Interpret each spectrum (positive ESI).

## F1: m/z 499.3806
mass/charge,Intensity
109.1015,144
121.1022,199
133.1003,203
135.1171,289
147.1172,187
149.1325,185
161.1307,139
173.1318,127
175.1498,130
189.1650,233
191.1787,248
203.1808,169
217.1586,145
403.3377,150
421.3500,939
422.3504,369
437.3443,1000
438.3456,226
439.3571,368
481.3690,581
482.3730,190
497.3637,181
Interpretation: The ion is C32H51O4+. tR 562 s.
Peaks:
- m/z 109.1015 C8H13+
- m/z 121.1022 C9H13+
- m/z 133.1003 C10H13+
- m/z 135.1171 C10H15+
- m/z 147.1172 C11H15+
- m/z 149.1325 C11H17+
- m/z 173.1318 C13H17+
- m/z 175.1498 C13H19+
- m/z 189.1650 C14H21+
- m/z 191.1787 C14H23+
- m/z 203.1808 C15H23+
- m/z 217.1586 C15H21O+
- m/z 403.3377 C30H43+ (loss of C2H8O4)
- m/z 421.3500 C30H45O+ (loss of C2H6O3)
- m/z 437.3443 C30H45O2+ (loss of C2H6O2)
- m/z 439.3571 C30H47O2+ (loss of C2H4O2)
- m/z 481.3690 C32H49O3+ (loss of H2O)

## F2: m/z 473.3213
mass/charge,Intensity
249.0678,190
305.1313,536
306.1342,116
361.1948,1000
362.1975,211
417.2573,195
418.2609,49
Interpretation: Likely formula C29H45O3P ([M+H]+, ion C29H46O3P+). Class: Benzene and substituted derivatives. tR 590 s.
Possible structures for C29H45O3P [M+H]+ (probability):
- 0.25 CC(C)(C)c1ccc(OP(C)(=O)Oc2ccc(C(C)(C)C)cc2C(C)(C)C)c(C(C)(C)C)c1
- 0.14 bis(2,4-ditert-butylphenyl) methyl phosphite, COP(Oc1ccc(C(C)(C)C)cc1C(C)(C)C)Oc1ccc(C(C)(C)C)cc1C(C)(C)C
- 0.11 Cc1cc(C(C)(C)C)c(OP(O)Oc2ccc(C(C)(C)C)cc2C(C)(C)C)c(C(C)(C)C)c1
- 0.50 none of these
Peaks:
- m/z 305.1313 C17H22O3P+
- m/z 361.1948 C21H30O3P+
- m/z 417.2573 C25H38O3P+ (loss of C4H8)

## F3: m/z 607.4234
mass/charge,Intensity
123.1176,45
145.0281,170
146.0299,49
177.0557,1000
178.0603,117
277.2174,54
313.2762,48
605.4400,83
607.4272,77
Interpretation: Likely formula C35H58O8 ([M+H]+, ion C35H59O8+). tR 567 s.
Possible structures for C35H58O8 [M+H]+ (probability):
- 0.18 COc1cc(C=CC(=O)OCCCCCCCCCCCCCCCCCCCCCC(=O)OCC(O)CO)ccc1O (in silico)
- 0.82 none of these
Peaks:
- m/z 123.1176 C9H15+
- m/z 145.0281 C9H5O2+
- m/z 177.0557 C10H9O3+
- m/z 277.2174 C18H29O2+
- m/z 313.2762 C19H37O3+
- m/z 607.4272 precursor

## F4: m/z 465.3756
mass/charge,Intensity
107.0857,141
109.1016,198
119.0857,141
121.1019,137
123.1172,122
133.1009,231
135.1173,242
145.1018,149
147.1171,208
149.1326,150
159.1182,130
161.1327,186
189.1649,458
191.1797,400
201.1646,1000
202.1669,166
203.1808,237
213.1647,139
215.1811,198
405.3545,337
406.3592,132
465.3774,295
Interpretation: The ion is C32H49O2+. Class: Prenol lipids. tR 604 s.
Peaks:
- m/z 107.0857 C8H11+
- m/z 109.1016 C8H13+
- m/z 119.0857 C9H11+
- m/z 121.1019 C9H13+
- m/z 123.1172 C9H15+
- m/z 133.1009 C10H13+
- m/z 135.1173 C10H15+
- m/z 145.1018 C11H13+
- m/z 147.1171 C11H15+
- m/z 149.1326 C11H17+
- m/z 159.1182 C12H15+
- m/z 161.1327 C12H17+
- m/z 189.1649 C14H21+
- m/z 191.1797 C14H23+
- m/z 201.1646 C15H21+
- m/z 203.1808 C15H23+
- m/z 213.1647 C16H21+
- m/z 215.1811 C16H23+
- m/z 405.3545 C30H45+ (loss of C2H4O2)
- m/z 465.3774 precursor

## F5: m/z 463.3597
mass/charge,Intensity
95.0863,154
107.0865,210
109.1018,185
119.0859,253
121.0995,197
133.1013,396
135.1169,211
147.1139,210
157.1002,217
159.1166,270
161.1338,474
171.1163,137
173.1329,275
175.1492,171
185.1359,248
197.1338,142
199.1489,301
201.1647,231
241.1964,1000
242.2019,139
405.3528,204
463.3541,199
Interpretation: Precursor ion composition C32H47O2+; no structure assigned. tR 573 s.
Peaks:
- m/z 95.0863 C7H11+
- m/z 107.0865 C8H11+
- m/z 109.1018 C8H13+
- m/z 119.0859 C9H11+
- m/z 121.0995 C9H13+
- m/z 133.1013 C10H13+
- m/z 135.1169 C10H15+
- m/z 157.1002 C12H13+
- m/z 159.1166 C12H15+
- m/z 161.1338 C12H17+
- m/z 171.1163 C13H15+
- m/z 173.1329 C13H17+
- m/z 175.1492 C13H19+
- m/z 197.1338 C15H17+
- m/z 199.1489 C15H19+
- m/z 201.1647 C15H21+
- m/z 241.1964 C18H25+
- m/z 405.3528 C30H45+ (loss of C2H2O2)
- m/z 463.3541 precursor

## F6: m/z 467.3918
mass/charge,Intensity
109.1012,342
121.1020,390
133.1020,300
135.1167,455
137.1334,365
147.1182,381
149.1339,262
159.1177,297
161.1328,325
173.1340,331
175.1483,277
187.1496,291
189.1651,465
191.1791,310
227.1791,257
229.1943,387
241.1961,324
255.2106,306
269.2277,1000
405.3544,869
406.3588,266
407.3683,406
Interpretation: The ion is C32H51O2+. tR 600 s.
Peaks:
- m/z 109.1012 C8H13+
- m/z 121.1020 C9H13+
- m/z 133.1020 C10H13+
- m/z 135.1167 C10H15+
- m/z 137.1334 C10H17+
- m/z 147.1182 C11H15+
- m/z 149.1339 C11H17+
- m/z 159.1177 C12H15+
- m/z 161.1328 C12H17+
- m/z 173.1340 C13H17+
- m/z 175.1483 C13H19+
- m/z 187.1496 C14H19+
- m/z 189.1651 C14H21+
- m/z 191.1791 C14H23+
- m/z 227.1791 C17H23+
- m/z 229.1943 C17H25+
- m/z 241.1961 C18H25+
- m/z 255.2106 C19H27+
- m/z 269.2277 C20H29+
- m/z 405.3544 C30H45+ (loss of C2H6O2)
- m/z 407.3683 C30H47+ (loss of C2H4O2)

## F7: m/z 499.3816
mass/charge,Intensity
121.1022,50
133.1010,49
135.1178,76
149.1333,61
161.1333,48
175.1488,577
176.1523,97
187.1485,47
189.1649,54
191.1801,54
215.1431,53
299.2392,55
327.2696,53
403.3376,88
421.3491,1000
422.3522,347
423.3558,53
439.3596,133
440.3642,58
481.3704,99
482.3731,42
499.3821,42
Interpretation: The ion is C32H51O4+. tR 570 s.
Peaks:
- m/z 121.1022 C9H13+
- m/z 133.1010 C10H13+
- m/z 135.1178 C10H15+
- m/z 149.1333 C11H17+
- m/z 161.1333 C12H17+
- m/z 175.1488 C13H19+
- m/z 187.1485 C14H19+
- m/z 189.1649 C14H21+
- m/z 191.1801 C14H23+
- m/z 215.1431 C15H19O+
- m/z 299.2392 C21H31O+
- m/z 327.2696 C23H35O+
- m/z 403.3376 C30H43+ (loss of C2H8O4)
- m/z 421.3491 C30H45O+ (loss of C2H6O3)
- m/z 439.3596 C30H47O2+ (loss of C2H4O2)
- m/z 481.3704 C32H49O3+ (loss of H2O)
- m/z 499.3821 precursor

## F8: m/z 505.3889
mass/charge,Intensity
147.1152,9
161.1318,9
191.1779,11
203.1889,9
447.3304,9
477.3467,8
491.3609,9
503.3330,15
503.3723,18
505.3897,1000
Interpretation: No annotation. tR 572 s.

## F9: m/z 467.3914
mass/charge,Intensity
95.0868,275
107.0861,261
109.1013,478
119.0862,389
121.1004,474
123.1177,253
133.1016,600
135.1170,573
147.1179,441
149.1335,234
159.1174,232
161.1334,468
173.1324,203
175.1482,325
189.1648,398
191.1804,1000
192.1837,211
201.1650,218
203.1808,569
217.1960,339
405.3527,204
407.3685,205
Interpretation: The ion is C32H51O2+. Class: Prenol lipids. tR 591 s.
Peaks:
- m/z 95.0868 C7H11+
- m/z 107.0861 C8H11+
- m/z 109.1013 C8H13+
- m/z 119.0862 C9H11+
- m/z 121.1004 C9H13+
- m/z 123.1177 C9H15+
- m/z 133.1016 C10H13+
- m/z 135.1170 C10H15+
- m/z 147.1179 C11H15+
- m/z 149.1335 C11H17+
- m/z 159.1174 C12H15+
- m/z 161.1334 C12H17+
- m/z 173.1324 C13H17+
- m/z 175.1482 C13H19+
- m/z 189.1648 C14H21+
- m/z 191.1804 C14H23+
- m/z 201.1650 C15H21+
- m/z 203.1808 C15H23+
- m/z 217.1960 C16H25+
- m/z 405.3527 C30H45+ (loss of C2H6O2)
- m/z 407.3685 C30H47+ (loss of C2H4O2)

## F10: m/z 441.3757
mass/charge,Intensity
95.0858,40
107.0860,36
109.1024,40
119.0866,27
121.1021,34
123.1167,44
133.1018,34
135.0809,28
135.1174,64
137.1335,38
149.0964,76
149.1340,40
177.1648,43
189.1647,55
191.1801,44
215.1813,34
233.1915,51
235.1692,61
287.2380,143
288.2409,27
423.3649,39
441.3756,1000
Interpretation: Level 3: C30H48O2 | [M+H]+ | 11-oxo-alpha-amyrin or isomer | CC1CCC2(C)CCC3(C)C(=CC(=O)C4C5(C)CCC(O)C(C)(C)C5CCC43C)C2C1C. (Prenol lipids). tR 568 s.
Peaks:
- m/z 95.0858 C7H11+
- m/z 107.0860 C8H11+
- m/z 109.1024 C8H13+
- m/z 119.0866 C9H11+
- m/z 121.1021 C9H13+
- m/z 123.1167 C9H15+
- m/z 133.1018 C10H13+
- m/z 135.0809 C9H11O+
- m/z 135.1174 C10H15+
- m/z 137.1335 C10H17+
- m/z 149.0964 C10H13O+
- m/z 149.1340 C11H17+
- m/z 177.1648 C13H21+
- m/z 189.1647 C14H21+
- m/z 191.1801 C14H23+
- m/z 215.1813 C16H23+
- m/z 233.1915 C16H25O+
- m/z 235.1692 C15H23O2+
- m/z 287.2380 C20H31O+
- m/z 423.3649 C30H47O+ (loss of H2O)
- m/z 441.3756 precursor

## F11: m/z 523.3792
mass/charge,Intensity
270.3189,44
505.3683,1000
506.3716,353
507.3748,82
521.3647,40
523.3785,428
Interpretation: Formula only (level 4): C34H50O4, [M+H]+. tR 601 s.
Peaks:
- m/z 505.3683 C34H49O3+ (loss of H2O)
- m/z 523.3785 precursor

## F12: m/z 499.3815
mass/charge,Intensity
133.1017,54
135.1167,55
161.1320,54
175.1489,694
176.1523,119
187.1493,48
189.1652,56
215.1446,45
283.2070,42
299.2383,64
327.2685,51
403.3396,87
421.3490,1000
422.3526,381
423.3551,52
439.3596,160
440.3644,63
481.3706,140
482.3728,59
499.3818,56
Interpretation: The ion is C32H51O4+. tR 568 s.
Peaks:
- m/z 133.1017 C10H13+
- m/z 135.1167 C10H15+
- m/z 161.1320 C12H17+
- m/z 175.1489 C13H19+
- m/z 187.1493 C14H19+
- m/z 189.1652 C14H21+
- m/z 215.1446 C15H19O+
- m/z 283.2070 C20H27O+
- m/z 299.2383 C21H31O+
- m/z 327.2685 C23H35O+
- m/z 403.3396 C30H43+ (loss of C2H8O4)
- m/z 421.3490 C30H45O+ (loss of C2H6O3)
- m/z 439.3596 C30H47O2+ (loss of C2H4O2)
- m/z 481.3706 C32H49O3+ (loss of H2O)
- m/z 499.3818 precursor

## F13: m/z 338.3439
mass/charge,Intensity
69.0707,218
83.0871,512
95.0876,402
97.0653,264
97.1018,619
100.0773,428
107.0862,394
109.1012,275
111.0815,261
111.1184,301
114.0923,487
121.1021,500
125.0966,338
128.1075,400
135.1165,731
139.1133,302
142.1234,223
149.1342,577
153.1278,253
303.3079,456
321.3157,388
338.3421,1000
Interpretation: The ion is C22H44NO+. Class: Fatty Acyls. tR 583 s.
Peaks:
- m/z 69.0707 C5H9+
- m/z 83.0871 C6H11+
- m/z 97.0653 C6H9O+
- m/z 97.1018 C7H13+
- m/z 100.0773 C5H10NO+
- m/z 107.0862 C8H11+
- m/z 109.1012 C8H13+
- m/z 111.0815 C7H11O+
- m/z 111.1184 C8H15+
- m/z 114.0923 C6H12NO+
- m/z 121.1021 C9H13+
- m/z 125.0966 C8H13O+
- m/z 128.1075 C7H14NO+
- m/z 135.1165 C10H15+
- m/z 139.1133 C9H15O+
- m/z 142.1234 C8H16NO+
- m/z 149.1342 C11H17+
- m/z 153.1278 C10H17O+
- m/z 303.3079 C22H39+ (loss of H2O + NH3)
- m/z 321.3157 C22H41O+ (loss of NH3)
- m/z 338.3421 precursor

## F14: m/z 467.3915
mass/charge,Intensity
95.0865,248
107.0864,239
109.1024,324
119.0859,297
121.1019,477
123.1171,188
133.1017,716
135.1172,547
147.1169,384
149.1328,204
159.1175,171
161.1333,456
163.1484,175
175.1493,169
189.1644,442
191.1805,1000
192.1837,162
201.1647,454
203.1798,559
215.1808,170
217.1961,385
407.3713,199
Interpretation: The ion is C32H51O2+. Class: Prenol lipids. tR 609 s.
Peaks:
- m/z 95.0865 C7H11+
- m/z 107.0864 C8H11+
- m/z 109.1024 C8H13+
- m/z 119.0859 C9H11+
- m/z 121.1019 C9H13+
- m/z 123.1171 C9H15+
- m/z 133.1017 C10H13+
- m/z 135.1172 C10H15+
- m/z 147.1169 C11H15+
- m/z 149.1328 C11H17+
- m/z 159.1175 C12H15+
- m/z 161.1333 C12H17+
- m/z 163.1484 C12H19+
- m/z 175.1493 C13H19+
- m/z 189.1644 C14H21+
- m/z 191.1805 C14H23+
- m/z 201.1647 C15H21+
- m/z 203.1798 C15H23+
- m/z 215.1808 C16H23+
- m/z 217.1961 C16H25+
- m/z 407.3713 C30H47+ (loss of C2H4O2)

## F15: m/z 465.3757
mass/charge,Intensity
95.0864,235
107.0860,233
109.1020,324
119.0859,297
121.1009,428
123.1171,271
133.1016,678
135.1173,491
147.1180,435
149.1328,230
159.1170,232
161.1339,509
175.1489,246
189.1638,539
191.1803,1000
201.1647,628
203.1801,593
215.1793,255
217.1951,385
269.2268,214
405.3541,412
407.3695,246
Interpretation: The ion is C32H49O2+. Class: Prenol lipids. tR 606 s.
Peaks:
- m/z 95.0864 C7H11+
- m/z 107.0860 C8H11+
- m/z 109.1020 C8H13+
- m/z 119.0859 C9H11+
- m/z 121.1009 C9H13+
- m/z 123.1171 C9H15+
- m/z 133.1016 C10H13+
- m/z 135.1173 C10H15+
- m/z 147.1180 C11H15+
- m/z 149.1328 C11H17+
- m/z 159.1170 C12H15+
- m/z 161.1339 C12H17+
- m/z 175.1489 C13H19+
- m/z 189.1638 C14H21+
- m/z 191.1803 C14H23+
- m/z 201.1647 C15H21+
- m/z 203.1801 C15H23+
- m/z 215.1793 C16H23+
- m/z 217.1951 C16H25+
- m/z 269.2268 C20H29+
- m/z 405.3541 C30H45+ (loss of C2H4O2)
- m/z 407.3695 C30H47+ (loss of C2H2O2)

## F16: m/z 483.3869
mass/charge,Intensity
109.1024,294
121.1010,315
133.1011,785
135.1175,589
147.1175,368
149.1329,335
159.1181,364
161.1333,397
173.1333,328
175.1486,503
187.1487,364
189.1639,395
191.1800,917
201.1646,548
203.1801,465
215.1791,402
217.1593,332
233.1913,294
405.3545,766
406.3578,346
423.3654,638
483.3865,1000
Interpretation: Likely formula C32H50O3 ([M+H]+, ion C32H51O3+). tR 585 s.
Peaks:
- m/z 109.1024 C8H13+
- m/z 121.1010 C9H13+
- m/z 133.1011 C10H13+
- m/z 135.1175 C10H15+
- m/z 147.1175 C11H15+
- m/z 149.1329 C11H17+
- m/z 159.1181 C12H15+
- m/z 161.1333 C12H17+
- m/z 173.1333 C13H17+
- m/z 175.1486 C13H19+
- m/z 187.1487 C14H19+
- m/z 189.1639 C14H21+
- m/z 191.1800 C14H23+
- m/z 201.1646 C15H21+
- m/z 203.1801 C15H23+
- m/z 215.1791 C16H23+
- m/z 217.1593 C15H21O+
- m/z 233.1913 C16H25O+
- m/z 405.3545 C30H45+ (loss of C2H6O3)
- m/z 423.3654 C30H47O+ (loss of C2H4O2)
- m/z 483.3865 precursor

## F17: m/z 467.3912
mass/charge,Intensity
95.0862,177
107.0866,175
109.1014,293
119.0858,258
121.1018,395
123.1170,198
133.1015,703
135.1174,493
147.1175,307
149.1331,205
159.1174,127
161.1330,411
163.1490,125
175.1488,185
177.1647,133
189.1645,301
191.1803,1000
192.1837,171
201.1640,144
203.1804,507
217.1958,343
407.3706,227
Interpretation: The ion is C32H51O2+. Class: Prenol lipids. tR 607 s.
Peaks:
- m/z 95.0862 C7H11+
- m/z 107.0866 C8H11+
- m/z 109.1014 C8H13+
- m/z 119.0858 C9H11+
- m/z 121.1018 C9H13+
- m/z 123.1170 C9H15+
- m/z 133.1015 C10H13+
- m/z 135.1174 C10H15+
- m/z 147.1175 C11H15+
- m/z 149.1331 C11H17+
- m/z 159.1174 C12H15+
- m/z 161.1330 C12H17+
- m/z 163.1490 C12H19+
- m/z 175.1488 C13H19+
- m/z 177.1647 C13H21+
- m/z 189.1645 C14H21+
- m/z 191.1803 C14H23+
- m/z 201.1640 C15H21+
- m/z 203.1804 C15H23+
- m/z 217.1958 C16H25+
- m/z 407.3706 C30H47+ (loss of C2H4O2)

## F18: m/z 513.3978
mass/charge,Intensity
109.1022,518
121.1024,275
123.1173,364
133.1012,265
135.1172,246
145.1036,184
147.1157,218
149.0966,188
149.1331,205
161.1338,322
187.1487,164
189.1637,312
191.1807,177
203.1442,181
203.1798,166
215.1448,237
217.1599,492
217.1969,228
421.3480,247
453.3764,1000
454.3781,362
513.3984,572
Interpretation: The ion is C33H53O4+. tR 570 s.
Peaks:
- m/z 109.1022 C8H13+
- m/z 121.1024 C9H13+
- m/z 123.1173 C9H15+
- m/z 133.1012 C10H13+
- m/z 135.1172 C10H15+
- m/z 147.1157 C11H15+
- m/z 149.0966 C10H13O+
- m/z 149.1331 C11H17+
- m/z 161.1338 C12H17+
- m/z 187.1487 C14H19+
- m/z 189.1637 C14H21+
- m/z 191.1807 C14H23+
- m/z 203.1442 C14H19O+
- m/z 203.1798 C15H23+
- m/z 215.1448 C15H19O+
- m/z 217.1599 C15H21O+
- m/z 217.1969 C16H25+
- m/z 421.3480 C30H45O+ (loss of C3H8O3)
- m/z 453.3764 C31H49O2+ (loss of C2H4O2)
- m/z 513.3984 precursor

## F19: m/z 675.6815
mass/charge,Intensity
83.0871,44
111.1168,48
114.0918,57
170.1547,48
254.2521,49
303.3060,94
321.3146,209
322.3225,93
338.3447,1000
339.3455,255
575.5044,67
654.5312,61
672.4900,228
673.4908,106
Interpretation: The ion is C44H87N2O2+. Class: Fatty Acyls. tR 587 s.
Peaks:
- m/z 83.0871 C6H11+
- m/z 111.1168 C8H15+
- m/z 114.0918 C6H12NO+
- m/z 170.1547 C10H20NO+
- m/z 303.3060 C22H39+
- m/z 321.3146 C22H41O+
- m/z 338.3447 C22H44NO+

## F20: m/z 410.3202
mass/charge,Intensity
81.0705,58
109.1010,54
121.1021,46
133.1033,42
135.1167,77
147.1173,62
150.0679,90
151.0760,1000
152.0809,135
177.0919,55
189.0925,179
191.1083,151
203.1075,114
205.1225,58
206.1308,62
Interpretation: Level 4: C28H42O2+. tR 594 s.
Peaks:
- m/z 81.0705 C6H9+
- m/z 109.1010 C8H13+
- m/z 121.1021 C9H13+
- m/z 135.1167 C10H15+
- m/z 147.1173 C11H15+
- m/z 151.0760 C9H11O2+
- m/z 177.0919 C11H13O2+
- m/z 189.0925 C12H13O2+
- m/z 191.1083 C12H15O2+
- m/z 203.1075 C13H15O2+
- m/z 205.1225 C13H17O2+

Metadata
Source given for the study: food metagenome
Mass spectrometer: maXis
This injection: method: C18 reverse phase, positive ESI, maXis Impact HD; material: food
Dataset: GFOP - Food - Plate1-26;28
